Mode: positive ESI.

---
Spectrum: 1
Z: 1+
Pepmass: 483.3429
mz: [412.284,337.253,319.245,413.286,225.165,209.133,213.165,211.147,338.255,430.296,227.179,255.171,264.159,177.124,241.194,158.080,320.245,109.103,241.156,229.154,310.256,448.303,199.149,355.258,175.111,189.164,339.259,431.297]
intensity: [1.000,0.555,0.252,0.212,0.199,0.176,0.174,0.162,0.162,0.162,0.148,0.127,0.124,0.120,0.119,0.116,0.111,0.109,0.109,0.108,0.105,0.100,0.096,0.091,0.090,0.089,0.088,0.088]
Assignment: [M+NH4]+ of C26H43NO6. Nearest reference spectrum glycocholic acid, CC(CCC(=O)NCC(=O)O)C1CCC2C3C(O)CC4CC(O)CCC4(C)C3CC(O)C12C; the fit is partial, so an isomer is as likely. Observed at 306 s.
Peak assignments: 430.296 = C26H40NO4+ (2 H2O + NH3 lost); 412.284 = C26H38NO3+ (H9NO3 lost); 337.253 = C24H33O+; 255.171 = C13H23N2O3+; 241.156 = C12H21N2O3+; 227.179 = C17H23+; 225.165 = C17H21+; 213.165 = C16H21+; 209.133 = C16H17+; 199.149 = C15H19+

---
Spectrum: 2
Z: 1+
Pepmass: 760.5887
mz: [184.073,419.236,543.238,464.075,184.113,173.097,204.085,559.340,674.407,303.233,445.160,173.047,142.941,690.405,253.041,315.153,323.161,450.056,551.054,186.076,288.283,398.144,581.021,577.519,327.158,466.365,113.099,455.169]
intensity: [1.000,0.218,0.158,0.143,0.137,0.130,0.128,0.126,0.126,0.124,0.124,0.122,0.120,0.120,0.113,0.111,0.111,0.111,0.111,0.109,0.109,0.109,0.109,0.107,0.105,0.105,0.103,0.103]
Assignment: phosphatidylcholine; PC 34:1; C42H82NO8P; [M+H]+. Only the total of carbons and double bonds is known. Observed at 351 s.
Peak assignments: 577.519 = C37H69O4+; 466.365 = C24H53NO5P+; 327.158 = C13H28O7P+; 323.161 = C14H28O6P+; 303.233 = C20H31O2+; 184.113 = C13H14N+; 184.073 = C5H15NO4P+; 173.097 = C12H13O+; 173.047 = C10H7NO2+•

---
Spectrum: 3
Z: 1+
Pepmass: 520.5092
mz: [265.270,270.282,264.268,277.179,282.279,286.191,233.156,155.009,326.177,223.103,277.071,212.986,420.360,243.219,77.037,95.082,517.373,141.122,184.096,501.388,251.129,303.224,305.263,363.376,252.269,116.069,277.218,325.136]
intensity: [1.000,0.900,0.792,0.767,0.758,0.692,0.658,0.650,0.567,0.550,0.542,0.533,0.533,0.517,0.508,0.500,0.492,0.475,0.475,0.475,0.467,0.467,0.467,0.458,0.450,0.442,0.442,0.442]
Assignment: Cer 18:1;O2/16:0, C34H67NO3, [M+H-H2O]+; ceramide by its class-specific fragments. Observed at 497 s.
Peak assignments: 282.279 = C18H36NO+; 277.218 = C18H29O2+; 264.268 = C18H34N+; 252.269 = C17H34N+

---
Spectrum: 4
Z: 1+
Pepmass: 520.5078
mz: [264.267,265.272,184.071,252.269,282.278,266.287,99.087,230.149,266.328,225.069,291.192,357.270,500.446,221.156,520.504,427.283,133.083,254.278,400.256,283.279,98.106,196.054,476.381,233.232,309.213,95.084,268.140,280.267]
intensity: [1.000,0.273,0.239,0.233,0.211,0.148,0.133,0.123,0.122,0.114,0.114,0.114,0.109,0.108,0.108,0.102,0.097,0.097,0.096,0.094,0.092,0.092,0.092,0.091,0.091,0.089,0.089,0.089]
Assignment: Lipid: Cer 18:1;O2/16:0 (C34H67NO3, [M+H-H2O]+). Double-bond positions are not determined. Observed at 520 s.
Peak assignments: 520.504 = precursor; 252.269 = C17H34N+

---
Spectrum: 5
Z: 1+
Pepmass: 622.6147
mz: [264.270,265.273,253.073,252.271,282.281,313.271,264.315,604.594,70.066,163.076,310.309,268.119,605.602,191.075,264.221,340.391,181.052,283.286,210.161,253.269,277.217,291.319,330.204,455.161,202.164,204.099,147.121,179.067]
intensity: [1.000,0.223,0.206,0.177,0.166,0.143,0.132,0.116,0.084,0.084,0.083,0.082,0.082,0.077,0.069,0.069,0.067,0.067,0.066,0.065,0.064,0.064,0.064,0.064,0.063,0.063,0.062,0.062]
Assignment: Lipid: Cer 18:1;O2/22:0 (C40H79NO3, [M+H]+). Observed at 707 s.
Peak assignments: 282.281 = C18H36NO+; 277.217 = C18H29O2+; 264.270 = C18H34N+; 70.066 = C4H8N+

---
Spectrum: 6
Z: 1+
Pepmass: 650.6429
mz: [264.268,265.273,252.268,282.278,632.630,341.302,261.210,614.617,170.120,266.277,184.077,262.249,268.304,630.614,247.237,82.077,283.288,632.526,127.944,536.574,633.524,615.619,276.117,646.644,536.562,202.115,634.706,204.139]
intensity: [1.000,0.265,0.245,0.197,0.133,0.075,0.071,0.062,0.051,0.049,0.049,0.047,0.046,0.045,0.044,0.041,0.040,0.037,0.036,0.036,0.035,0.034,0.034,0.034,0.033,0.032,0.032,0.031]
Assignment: [M+H]+ of Cer 18:1;O2/24:0, C42H83NO3 (rule-based lipid annotation). Observed at 765 s.
Peak assignments: 264.268 = C18H34N+; 252.268 = C17H34N+

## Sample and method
Source given for the study: Homo sapiens
Instrument: maXis
Material: fermented food
Food sample: FF5
Study: CF Sputum vs. Food
Repository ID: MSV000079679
